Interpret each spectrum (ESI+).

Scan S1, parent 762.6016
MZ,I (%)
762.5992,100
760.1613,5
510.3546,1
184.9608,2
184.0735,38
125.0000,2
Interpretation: PC 34:0, C42H84NO8P, [M+H]+; phosphatidylcholine by its class-specific fragments. It comes off at 7.2 min.
Fragment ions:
125.0000: C2H6O4P+
184.0735: C5H15NO4P+
762.5992: C42H85NO8P+ (precursor)

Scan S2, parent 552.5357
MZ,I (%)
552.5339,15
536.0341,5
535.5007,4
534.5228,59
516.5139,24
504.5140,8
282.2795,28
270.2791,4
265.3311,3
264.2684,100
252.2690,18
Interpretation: Head-group and chain ions give ceramide: Cer 18:1;O2/17:0, C35H69NO3, [M+H]+. It comes off at 7.2 min.
Fragment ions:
252.2690: C17H34N+
264.2684: C18H34N+
270.2791: C17H36NO+
282.2795: C18H36NO+
504.5140: C34H66NO+ (CH4O2 lost)
516.5139: C35H66NO+ (2 H2O lost)
534.5228: C35H68NO2+ (H2O lost)
552.5339: C35H70NO3+ (precursor)

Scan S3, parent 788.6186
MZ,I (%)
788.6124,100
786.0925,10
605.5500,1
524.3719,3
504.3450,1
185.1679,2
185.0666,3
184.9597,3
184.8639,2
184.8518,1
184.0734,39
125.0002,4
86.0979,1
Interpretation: Lipid: PC 36:1 (C44H86NO8P, [M+H]+). It comes off at 7.4 min.
Fragment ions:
125.0002: C2H6O4P+
184.0734: C5H15NO4P+
524.3719: C26H55NO7P+
788.6124: C44H87NO8P+ (precursor)

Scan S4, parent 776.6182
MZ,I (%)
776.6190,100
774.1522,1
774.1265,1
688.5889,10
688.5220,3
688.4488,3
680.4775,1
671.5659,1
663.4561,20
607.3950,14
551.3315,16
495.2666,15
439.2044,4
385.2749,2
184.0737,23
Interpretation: phosphatidylcholine; PC 35:0; C43H86NO8P; [M+H]+. It comes off at 7.7 min.
Fragment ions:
184.0737: C5H15NO4P+
688.5889: C43H78NO5+ (H9O3P lost)
776.6190: C43H87NO8P+ (precursor)

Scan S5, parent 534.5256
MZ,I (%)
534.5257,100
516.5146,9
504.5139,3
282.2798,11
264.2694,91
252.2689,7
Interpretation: Composition C35H68NO2+; not identified further. It comes off at 7.2 min.
Fragment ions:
252.2689: C17H34N+
264.2694: C18H34N+
282.2798: C18H36NO+
516.5146: C35H66NO+ (H2O lost)
534.5257: C35H68NO2+ (precursor)

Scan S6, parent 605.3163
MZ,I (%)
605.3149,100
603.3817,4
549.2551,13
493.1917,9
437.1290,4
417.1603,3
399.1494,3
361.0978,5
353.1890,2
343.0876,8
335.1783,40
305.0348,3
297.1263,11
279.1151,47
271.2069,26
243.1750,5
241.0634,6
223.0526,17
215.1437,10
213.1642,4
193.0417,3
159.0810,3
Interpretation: Tentative: Bis (2,4-di-tert-butylphenyl) pentaerythritol diphosphite (C33H50O6P2, [M+H]+), CC(C)(C)c1ccc(OP2OCC3(CO2)COP(Oc2ccc(C(C)(C)C)cc2C(C)(C)C)OC3)c(C(C)(C)C)c1, or a close isomer. It comes off at 7.3 min.
Fragment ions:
159.0810: C11H11O+
213.1642: C16H21+
215.1437: C15H19O+
223.0526: C11H12O3P+
243.1750: C17H23O+
271.2069: C19H27O+
605.3149: C33H51O6P2+ (precursor)

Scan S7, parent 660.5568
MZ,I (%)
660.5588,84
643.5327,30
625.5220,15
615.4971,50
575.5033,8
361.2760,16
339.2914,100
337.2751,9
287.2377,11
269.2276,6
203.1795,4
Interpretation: diacylglycerol; DG 18:1_20:4; C41H70O5; [M+NH4]+. It comes off at 7.7 min.
Fragment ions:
203.1795: C15H23+
269.2276: C20H29+
287.2377: C20H31O+
337.2751: C21H37O3+
339.2914: C21H39O3+
361.2760: C23H37O3+
575.5033: C37H67O4+ (C4H7NO lost)
615.4971: C39H67O5+ (C2H7N lost)
625.5220: C41H69O4+ (H2O + NH3 lost)
643.5327: C41H71O5+ (NH3 lost)
660.5588: C41H74NO5+ (precursor)

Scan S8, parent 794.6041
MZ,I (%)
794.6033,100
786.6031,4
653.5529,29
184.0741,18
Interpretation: Level 3: PC O-38:5 | C46H84NO7P | [M+H]+. It comes off at 7.3 min.
Fragment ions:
184.0741: C5H15NO4P+
794.6033: C46H85NO7P+ (precursor)

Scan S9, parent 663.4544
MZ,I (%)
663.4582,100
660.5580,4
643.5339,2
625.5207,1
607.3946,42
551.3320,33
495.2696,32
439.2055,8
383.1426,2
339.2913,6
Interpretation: Neutral formula C42H63O4P ([M+H]+); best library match Tris(2,4-di-tert-butylphenyl)phosphate, SMILES CC(C)(C)c1ccc(OP(=O)(Oc2ccc(C(C)(C)C)cc2C(C)(C)C)Oc2ccc(C(C)(C)C)cc2C(C)(C)C)c(C(C)(C)C)c1. Co-elutes with S4, which gives this ion as a fragment: possibly formed in the source. It comes off at 7.7 min.
Fragment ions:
383.1426: C22H24O4P+
439.2055: C26H32O4P+
495.2696: C30H40O4P+ (C12H24 lost)
551.3320: C34H48O4P+ (C8H16 lost)
607.3946: C38H56O4P+ (C4H8 lost)
663.4582: C42H64O4P+ (precursor)

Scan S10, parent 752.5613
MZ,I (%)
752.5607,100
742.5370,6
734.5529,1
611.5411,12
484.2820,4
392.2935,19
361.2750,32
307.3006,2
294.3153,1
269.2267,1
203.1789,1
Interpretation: [M+H]+ of PE O-38:5, C43H78NO7P. It comes off at 7.4 min.
Fragment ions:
307.3006: C21H39O+
361.2750: C23H37O3+
484.2820: C25H43NO6P+
611.5411: C41H71O3+ (C2H8NO4P lost)
734.5529: C43H77NO6P+ (H2O lost)
752.5607: C43H79NO7P+ (precursor)

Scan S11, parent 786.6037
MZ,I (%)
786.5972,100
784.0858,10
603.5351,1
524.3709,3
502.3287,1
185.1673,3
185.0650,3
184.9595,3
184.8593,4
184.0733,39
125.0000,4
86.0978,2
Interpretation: Fragments are those of a phosphatidylcholine. Mass fits PC 36:2, C44H84NO8P, as [M+H]+. It comes off at 6.9 min.
Fragment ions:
86.0978: C5H12N+
125.0000: C2H6O4P+
184.0733: C5H15NO4P+
524.3709: C26H55NO7P+
786.5972: C44H85NO8P+ (precursor)

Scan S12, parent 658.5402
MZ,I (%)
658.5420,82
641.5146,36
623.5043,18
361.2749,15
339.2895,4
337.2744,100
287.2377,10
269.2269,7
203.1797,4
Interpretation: Head-group and chain ions give diacylglycerol: DG 18:2_20:4, C41H68O5, [M+NH4]+. It comes off at 7.3 min.
Fragment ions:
203.1797: C15H23+
269.2269: C20H29+
287.2377: C20H31O+
337.2744: C21H37O3+
361.2749: C23H37O3+
623.5043: C41H67O4+ (H2O + NH3 lost)
641.5146: C41H69O5+ (NH3 lost)
658.5420: C41H72NO5+ (precursor)

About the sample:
Source: Mus musculus
Material: plasma
Time: 10 months
Treatment: maternal Mediterranean high-fat diet, no BPA
Project: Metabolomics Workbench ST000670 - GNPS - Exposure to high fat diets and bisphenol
